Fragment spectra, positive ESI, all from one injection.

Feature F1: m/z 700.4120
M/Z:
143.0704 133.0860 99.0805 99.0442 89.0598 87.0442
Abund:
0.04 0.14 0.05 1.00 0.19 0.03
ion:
[C7H11O3+] [C6H13O3+] [C6H11O+] [C5H7O2+] [C4H9O2+] -
Annotation: Ion C32H62NO15+, likely [M+NH4]+ of C32H58O15; structure open. Likely class: Carboxylic acids and derivatives. Retention time: 8.5 min.

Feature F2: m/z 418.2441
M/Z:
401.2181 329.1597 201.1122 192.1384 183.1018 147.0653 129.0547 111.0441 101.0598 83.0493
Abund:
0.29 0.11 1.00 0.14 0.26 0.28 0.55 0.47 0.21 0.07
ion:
[C20H33O8+] [C16H25O7+] [C10H17O4+] [C12H18NO+] [C10H15O3+] [C6H11O4+] [C6H9O3+] [C6H7O2+] [C5H9O2+] [C5H7O+]
Annotation: The ion is C20H36NO8+. Retention time: 8.5 min.

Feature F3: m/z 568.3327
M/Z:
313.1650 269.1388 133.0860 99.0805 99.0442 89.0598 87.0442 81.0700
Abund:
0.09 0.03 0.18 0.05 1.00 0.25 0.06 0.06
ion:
- - [C6H13O3+] [C6H11O+] [C5H7O2+] [C4H9O2+] [C4H7O2+] [C6H9+]
Annotation: Ion C26H50NO12+, likely [M+NH4]+ of C26H46O12; structure open. Likely class: Carboxylic acids and derivatives. Retention time: 8.5 min.

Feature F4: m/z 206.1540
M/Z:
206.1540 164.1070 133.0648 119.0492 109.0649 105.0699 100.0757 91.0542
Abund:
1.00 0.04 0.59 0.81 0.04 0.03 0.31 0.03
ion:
[C13H20NO+ (precursor)] [C10H14NO+] [C9H9O+] [C8H7O+] [C7H9O+] - [C5H10NO+] [C7H7+]
Annotation: Ion C13H20NO+, likely [M+H]+ of C13H19NO; structure open. Likely class: Benzene and substituted derivatives. Retention time: 8.6 min.

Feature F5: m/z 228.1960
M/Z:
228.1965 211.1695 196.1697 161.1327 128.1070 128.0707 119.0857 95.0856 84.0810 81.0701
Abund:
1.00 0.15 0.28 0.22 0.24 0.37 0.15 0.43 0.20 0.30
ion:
[C13H26NO2+ (precursor)] [C13H23O2+] [C12H22NO+] [C12H17+] [C7H14NO+] [C6H10NO2+] [C9H11+] [C7H11+] [C5H10N+] [C6H9+]
Annotation: Ion C13H26NO2+, likely [M+H]+ of C13H25NO2; structure open. Retention time: 8.7 min.

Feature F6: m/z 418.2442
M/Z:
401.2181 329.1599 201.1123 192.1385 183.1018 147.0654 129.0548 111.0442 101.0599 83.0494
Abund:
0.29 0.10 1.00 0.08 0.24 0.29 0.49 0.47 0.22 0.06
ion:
[C20H33O8+] [C16H25O7+] [C10H17O4+] [C12H18NO+] [C10H15O3+] [C6H11O4+] [C6H9O3+] [C6H7O2+] [C5H9O2+] [C5H7O+]
Annotation: The ion is C20H36NO8+. Retention time: 8.7 min.

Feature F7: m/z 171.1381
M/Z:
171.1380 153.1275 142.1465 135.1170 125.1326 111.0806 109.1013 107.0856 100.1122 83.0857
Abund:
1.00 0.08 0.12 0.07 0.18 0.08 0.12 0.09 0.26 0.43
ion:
[C10H19O2+ (precursor)] [C10H17O+] - [C10H15+] [C9H17+] [C7H11O+] [C8H13+] [C8H11+] - [C6H11+]
Annotation: Ion C10H19O2+, likely [M+H]+ of C10H18O2; structure open. Retention time: 8.7 min.

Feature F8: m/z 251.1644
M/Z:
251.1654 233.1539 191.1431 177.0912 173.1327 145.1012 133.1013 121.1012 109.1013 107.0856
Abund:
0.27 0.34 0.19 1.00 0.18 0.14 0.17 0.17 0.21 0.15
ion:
[C15H23O3+ (precursor)] [C15H21O2+] [C13H19O+] [C11H13O2+] [C13H17+] [C11H13+] [C10H13+] [C9H13+] [C8H13+] [C8H11+]
Annotation: Ion C15H23O3+, likely [M+H]+ of C15H22O3; structure open. Retention time: 8.8 min.

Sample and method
Source given for the study: environmental samples
Instrument: Q Exactive
Study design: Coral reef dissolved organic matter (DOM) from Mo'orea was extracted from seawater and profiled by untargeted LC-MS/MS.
Method: Q Exactive LC-MS/MS, PPL extract
Setting: coral reef, Mo'orea
Material: seawater DOM (PPL extract)
Title: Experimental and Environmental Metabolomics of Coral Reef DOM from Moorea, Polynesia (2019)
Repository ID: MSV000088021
